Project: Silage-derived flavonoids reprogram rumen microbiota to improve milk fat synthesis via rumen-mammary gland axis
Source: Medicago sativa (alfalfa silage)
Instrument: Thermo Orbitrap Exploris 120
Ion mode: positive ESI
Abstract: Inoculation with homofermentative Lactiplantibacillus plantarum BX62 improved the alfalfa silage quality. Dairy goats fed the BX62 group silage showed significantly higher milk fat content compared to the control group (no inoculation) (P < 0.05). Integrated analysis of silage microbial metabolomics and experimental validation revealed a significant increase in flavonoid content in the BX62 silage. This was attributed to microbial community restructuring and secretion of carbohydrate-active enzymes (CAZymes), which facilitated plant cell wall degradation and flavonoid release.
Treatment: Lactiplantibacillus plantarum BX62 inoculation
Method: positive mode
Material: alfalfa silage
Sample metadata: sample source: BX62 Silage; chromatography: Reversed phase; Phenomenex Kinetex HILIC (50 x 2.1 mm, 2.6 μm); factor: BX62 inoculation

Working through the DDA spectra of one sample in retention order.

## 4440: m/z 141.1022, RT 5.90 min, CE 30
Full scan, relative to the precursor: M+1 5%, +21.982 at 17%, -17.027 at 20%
44.050 0.428 <C2H6N+ (loss of C5H7NO)>
55.054 0.065 <C4H7+ (loss of C3H6N2O)>
58.065 0.104 <C3H8N+ (loss of C4H5NO)>
71.049 0.042 <C4H7O+ (loss of C3H6N2)>
84.044 0.224 <C4H6NO+ (loss of C3H7N)>
84.081 0.059 <C5H10N+ (loss of C2H3NO)>
98.060 0.072 <C5H8NO+ (loss of C2H5N)>
98.096 0.034
99.056 0.031
99.081 0.155 <C6H11O+ (loss of CH2N2)>
100.076 0.050 <C5H10NO+ (loss of C2H3N)>
124.076 1.000 <C7H10NO+ (loss of NH3)>
125.080 0.042
141.101 0.207 <C7H13N2O+ (precursor)>
Annotation?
Ion formula C7H13N2O+; adduct and structure open.

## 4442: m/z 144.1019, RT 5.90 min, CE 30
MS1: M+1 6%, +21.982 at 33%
58.065 0.029 <C3H8N+ (loss of C4H6O2)>
59.060 0.007
60.044 0.009 <C2H6NO+ (loss of C5H8O)>
72.081 0.007 <C4H10N+ (loss of C3H4O2)>
84.081 0.023 <C5H10N+ (loss of C2H4O2)>
86.096 0.011 <C5H12N+ (loss of C2H2O2)>
98.060 0.009 <C5H8NO+ (loss of C2H6O)>
98.096 0.015 <C6H12N+ (loss of CH2O2)>
100.112 0.016 <C6H14N+ (loss of CO2)>
102.091 0.026 <C5H12NO+ (loss of C2H2O)>
121.966 0.008
126.128 0.011
127.123 0.015
144.102 1.000 <C7H14NO2+ (precursor)>
Best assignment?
Ion formula C7H14NO2+; adduct and structure open.

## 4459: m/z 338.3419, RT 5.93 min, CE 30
57.070 0.316 <C4H9+>
69.070 0.368 <C5H9+>
71.086 0.211 <C5H11+>
81.070 0.243 <C6H9+>
83.086 0.331 <C6H11+>
95.086 0.262 <C7H11+>
97.101 0.424 <C7H13+>
109.101 0.221 <C8H13+>
111.117 0.202 <C8H15+>
121.101 0.175 <C9H13+>
135.117 0.246 <C10H15+>
303.305 0.210 <C22H39+ (loss of H2O + NH3)>
321.316 0.321 <C22H41O+ (loss of NH3)>
338.341 1.000 <C22H44NO+ (precursor)>
Best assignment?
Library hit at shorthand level: FA 22:1 amide | C22H43NO | [M+H]+. The chain is known only by its carbons and double bonds.

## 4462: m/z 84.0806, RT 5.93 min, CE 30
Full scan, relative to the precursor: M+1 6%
41.039 0.035
42.034 1.000 <C2H4N+ (loss of C3H6)>
43.054 0.071 <C3H7+ (loss of C2H3N)>
55.054 0.026
59.049 0.025
84.081 0.114 <C5H10N+ (precursor)>
Annotation?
Ion formula C5H10N+; adduct and structure open. Class: Organonitrogen compounds.

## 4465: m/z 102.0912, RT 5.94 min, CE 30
41.039 0.072 <C3H5+ (loss of C2H7NO)>
42.034 0.108 <C2H4N+ (loss of C3H8O)>
43.054 0.178 <C3H7+ (loss of C2H5NO)>
44.049 0.033
56.050 0.051 <C3H6N+ (loss of C2H6O)>
57.070 0.043 <C4H9+ (loss of CH3NO)>
58.065 0.201 <C3H8N+ (loss of C2H4O)>
59.060 0.052
60.044 0.358 <C2H6NO+ (loss of C3H6)>
60.081 0.896 <C3H10N+ (loss of C2H2O)>
74.097 0.034
84.081 0.404 <C5H10N+ (loss of H2O)>
85.065 0.049 <C5H9O+ (loss of NH3)>
102.091 1.000 <C5H12NO+ (precursor)>
What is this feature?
Ion formula C5H12NO+; adduct and structure open.

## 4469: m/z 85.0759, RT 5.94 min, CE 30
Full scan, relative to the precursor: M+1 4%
41.039 0.038
42.034 1.000 <C2H4N+ (loss of C2H5N)>
43.037 0.058
43.054 0.081 <C3H7+ (loss of CH2N2)>
44.050 0.045 <C2H6N+ (loss of C2H3N)>
59.049 0.026
85.076 0.038 <C4H9N2+ (precursor)>
What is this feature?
Likely formula C4H8N2 ([M+H]+, ion C4H9N2+).

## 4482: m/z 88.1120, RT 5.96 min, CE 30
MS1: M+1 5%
41.039 0.012 <C3H5+ (loss of C2H9N)>
42.034 0.009
43.018 0.006
43.054 0.022 <C3H7+ (loss of C2H7N)>
44.050 0.006
46.065 0.257 <C2H8N+ (loss of C3H6)>
60.081 0.017 <C3H10N+ (loss of C2H4)>
70.065 0.035
88.112 1.000 <C5H14N+ (precursor)>
Best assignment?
Best ion formula, uncertain: C5H14N+.

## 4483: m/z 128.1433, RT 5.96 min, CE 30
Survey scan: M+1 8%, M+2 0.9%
44.050 0.022 <C2H6N+ (loss of C6H12)>
55.054 0.009 <C4H7+ (loss of C4H11N)>
69.070 0.055 <C5H9+ (loss of C3H9N)>
70.065 0.008 <C4H8N+ (loss of C4H10)>
82.065 0.018
84.081 0.006 <C5H10N+ (loss of C3H8)>
86.060 0.006
100.076 0.005
111.092 0.037
128.143 1.000 <C8H18N+ (precursor)>
Which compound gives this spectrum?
Likely formula C8H17N ([M+H]+, ion C8H18N+).

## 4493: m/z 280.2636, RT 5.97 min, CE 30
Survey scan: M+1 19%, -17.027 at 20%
55.054 0.138 <C4H7+>
57.070 0.135 <C4H9+>
67.054 0.247 <C5H7+>
69.070 0.252 <C5H9+>
81.070 0.534 <C6H9+>
83.086 0.290 <C6H11+>
95.086 0.450 <C7H11+>
97.101 0.208 <C7H13+>
104.992 0.132
109.101 0.307 <C8H13+>
123.117 0.265 <C9H15+>
245.227 0.425 <C18H29+ (loss of H2O + NH3)>
263.238 0.540 <C18H31O+ (loss of NH3)>
280.264 1.000 <C18H34NO+ (precursor)>
Identity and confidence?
Ion formula C18H34NO+; adduct and structure open.
